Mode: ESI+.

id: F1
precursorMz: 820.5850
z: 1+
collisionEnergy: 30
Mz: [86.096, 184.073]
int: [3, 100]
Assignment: C47H83NO8P+; most likely C47H82NO8P as [M+H]+. No structure assigned. Class: Glycerophospholipids. Confidence 0.96. tR 11.3 min.
Assigned peaks: 184.073 = C5H15NO4P+

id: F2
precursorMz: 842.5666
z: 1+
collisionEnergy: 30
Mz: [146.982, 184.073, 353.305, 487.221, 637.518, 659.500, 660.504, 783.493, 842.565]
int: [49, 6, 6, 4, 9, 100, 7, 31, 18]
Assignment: C47H82NNaO8P+; most likely C47H82NO8P as [M+Na]+. No structure assigned. Confidence 0.97. tR 11.2 min.
Assigned peaks: 842.565 = C47H82NNaO8P+ precursor; 783.493 = C44H73NaO8P+ loss of C3H9N; 637.518 = C42H69O4+; 487.221 = C25H37NaO6P+; 353.305 = C22H41O3+; 146.982 = C2H5NaO4P+

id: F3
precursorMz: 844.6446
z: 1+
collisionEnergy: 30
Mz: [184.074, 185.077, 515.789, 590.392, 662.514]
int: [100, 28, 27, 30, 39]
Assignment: Unassigned. tR 11.3 min.

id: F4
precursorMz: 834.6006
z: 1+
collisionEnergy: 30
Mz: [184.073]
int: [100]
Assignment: PC 40:6, C48H84NO8P, [M+H]+; phosphatidylcholine by its class-specific fragments. Sum composition; the individual chains are not resolved. tR 11.2 min.
Assigned peaks: 184.073 = C5H15NO4P+

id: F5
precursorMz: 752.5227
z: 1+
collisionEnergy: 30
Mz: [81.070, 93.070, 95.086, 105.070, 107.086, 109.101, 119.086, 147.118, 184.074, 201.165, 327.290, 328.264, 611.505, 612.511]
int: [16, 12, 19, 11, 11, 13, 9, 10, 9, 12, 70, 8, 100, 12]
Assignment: Ion formula C42H75NO8P+; adduct and structure open. Class: Glycerophospholipids. Confidence 1.00. tR 11.2 min.
Assigned peaks: 612.511 = C36H71NO4P+ loss of C6H4O4; 328.264 = C22H34NO+; 184.074 = C5H15NO4P+; 119.086 = C9H11+; 109.101 = C8H13+; 107.086 = C8H11+; 105.070 = C8H9+; 95.086 = C7H11+; 93.070 = C7H9+; 81.070 = C6H9+

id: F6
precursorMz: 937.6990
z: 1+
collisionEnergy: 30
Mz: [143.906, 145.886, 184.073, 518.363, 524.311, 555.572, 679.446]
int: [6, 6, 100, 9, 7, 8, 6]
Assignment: Unknown. tR 11.2 min.

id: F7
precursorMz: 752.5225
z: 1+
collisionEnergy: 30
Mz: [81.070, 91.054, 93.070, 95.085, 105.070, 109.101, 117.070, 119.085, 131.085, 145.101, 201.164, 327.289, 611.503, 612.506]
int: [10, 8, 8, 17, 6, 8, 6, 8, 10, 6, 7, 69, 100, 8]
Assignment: Level 3: PE 37:5 | C42H74NO8P | [M+H]+. tR 11.3 min.
Assigned peaks: 611.503 = C40H67O4+ loss of C2H8NO4P; 327.289 = C20H39O3+; 201.164 = C15H21+; 145.101 = C11H13+; 131.085 = C10H11+; 119.085 = C9H11+; 117.070 = C9H9+; 109.101 = C8H13+; 105.070 = C8H9+; 95.085 = C7H11+; 93.070 = C7H9+; 91.054 = C7H7+; 81.070 = C6H9+

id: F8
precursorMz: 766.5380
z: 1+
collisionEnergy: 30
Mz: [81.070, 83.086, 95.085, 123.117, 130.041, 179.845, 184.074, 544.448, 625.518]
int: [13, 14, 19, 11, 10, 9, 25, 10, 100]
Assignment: Ion formula C43H77NO8P+; adduct and structure open. Class: Glycerophospholipids. Confidence 1.00. tR 11.3 min.
Assigned peaks: 625.518 = C41H69O4+ loss of C2H8NO4P; 544.448 = C31H63NO4P+; 184.074 = C5H15NO4P+; 123.117 = C9H15+; 95.085 = C7H11+; 83.086 = C6H11+; 81.070 = C6H9+

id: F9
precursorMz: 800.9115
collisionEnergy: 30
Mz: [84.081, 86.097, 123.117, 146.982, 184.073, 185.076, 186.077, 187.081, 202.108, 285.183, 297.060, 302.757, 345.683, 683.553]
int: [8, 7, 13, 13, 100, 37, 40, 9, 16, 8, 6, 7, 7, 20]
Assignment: No annotation. tR 11.2 min.

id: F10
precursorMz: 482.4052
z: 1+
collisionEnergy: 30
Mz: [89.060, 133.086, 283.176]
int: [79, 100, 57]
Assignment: C25H56NO7+; most likely C25H52O7 as [M+NH4]+. No structure assigned. Class: Organooxygen compounds. Confidence 0.98. tR 11.3 min.
Ranked candidates for C25H52O7 [M+NH4]+: CCCCCCCCCCCCCOCCOCCOCCOCCOCCOCCO: 0.30; CCCCCCCCCCCC(C)OCCOCCOCCOCCOCCOCCO (in silico): 0.04; CC(C)CCCCCCCCCCOCCOCCOCCOCCOCCOCCO: 0.03; something else: 0.63

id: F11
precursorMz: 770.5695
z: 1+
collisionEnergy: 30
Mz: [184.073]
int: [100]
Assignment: C43H81NO8P+; most likely C43H80NO8P as [M+H]+. No structure assigned. Class: Glycerophospholipids. Confidence 0.98. tR 11.2 min.
Assigned peaks: 184.073 = C5H15NO4P+

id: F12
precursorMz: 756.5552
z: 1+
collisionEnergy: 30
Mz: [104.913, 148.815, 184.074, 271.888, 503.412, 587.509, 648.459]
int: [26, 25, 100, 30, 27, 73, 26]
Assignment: Lipid: PC 34:3 (C42H78NO8P, [M+H]+). Only the total of carbons and double bonds is known. tR 11.2 min.
Assigned peaks: 648.459 = C34H67NO8P+ loss of C8H12; 184.074 = C5H15NO4P+

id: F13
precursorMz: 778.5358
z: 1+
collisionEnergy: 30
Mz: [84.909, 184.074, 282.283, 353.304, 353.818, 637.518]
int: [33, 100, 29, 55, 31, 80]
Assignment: Ion formula C44H77NO8P+; adduct and structure open. Class: Glycerophospholipids. Confidence 1.00. tR 11.2 min.
Assigned peaks: 637.518 = C42H69O4+ loss of C2H8NO4P; 353.304 = C22H41O3+; 184.074 = C5H15NO4P+

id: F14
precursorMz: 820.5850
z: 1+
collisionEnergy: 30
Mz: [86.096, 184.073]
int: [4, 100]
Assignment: C47H83NO8P+; most likely C47H82NO8P as [M+H]+. No structure assigned. Class: Glycerophospholipids. Confidence 0.96. tR 11.2 min.
Assigned peaks: 184.073 = C5H15NO4P+

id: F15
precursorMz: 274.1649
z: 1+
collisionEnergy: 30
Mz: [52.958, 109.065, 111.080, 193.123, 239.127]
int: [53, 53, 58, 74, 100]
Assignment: Ion formula C13H24NO5+; adduct and structure open. Confidence 0.90. tR 11.2 min.
Assigned peaks: 239.127 = C13H19O4+ loss of H2O + NH3; 193.123 = C12H17O2+ loss of CH7NO3; 111.080 = C7H11O+ loss of C6H13NO4; 109.065 = C7H9O+ loss of C6H15NO4

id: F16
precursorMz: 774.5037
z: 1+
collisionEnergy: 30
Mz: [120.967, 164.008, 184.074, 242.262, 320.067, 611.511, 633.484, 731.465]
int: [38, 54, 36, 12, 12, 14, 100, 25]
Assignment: Ion formula C42H74NNaO8P+; adduct and structure open. Class: Glycerophospholipids. Confidence 0.95. tR 11.3 min.
Assigned peaks: 633.484 = C40H66NaO4+ loss of C2H8NO4P; 164.008 = C2H8NNaO4P+

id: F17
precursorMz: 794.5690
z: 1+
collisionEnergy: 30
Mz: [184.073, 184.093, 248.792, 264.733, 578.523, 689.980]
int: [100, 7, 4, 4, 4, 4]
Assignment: Ion formula C45H81NO8P+; adduct and structure open. Class: Glycerophospholipids. Confidence 0.95. tR 11.2 min.
Assigned peaks: 184.073 = C5H15NO4P+

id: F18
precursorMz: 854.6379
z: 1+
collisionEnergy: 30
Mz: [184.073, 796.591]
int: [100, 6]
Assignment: No confident match or formula. tR 11.3 min.

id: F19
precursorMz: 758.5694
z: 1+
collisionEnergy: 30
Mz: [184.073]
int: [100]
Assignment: [M+H]+ of PC 34:2, C42H80NO8P. Confidence 0.99. tR 11.2 min.
Assigned peaks: 184.073 = C5H15NO4P+

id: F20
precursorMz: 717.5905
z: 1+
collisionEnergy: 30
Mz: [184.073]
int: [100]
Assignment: [M+H]+ of SM 35:1;O2, C40H81N2O6P. Confidence 0.96. tR 11.2 min.
Assigned peaks: 184.073 = C5H15NO4P+

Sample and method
Sample origin: Caenorhabditis elegans
Instrument: Thermo Orbitrap ID-X Tribrid
This injection: material: whole worms (day 1 adults); medium: NGM plates with OP50, 51 mM NaCl; genotype: osm-8(dr170) ptr-23(dr180) double mutant; method: positive mode lipidomics, C18; time: day 1 adult; sample source: C.Elegans tissue
Title: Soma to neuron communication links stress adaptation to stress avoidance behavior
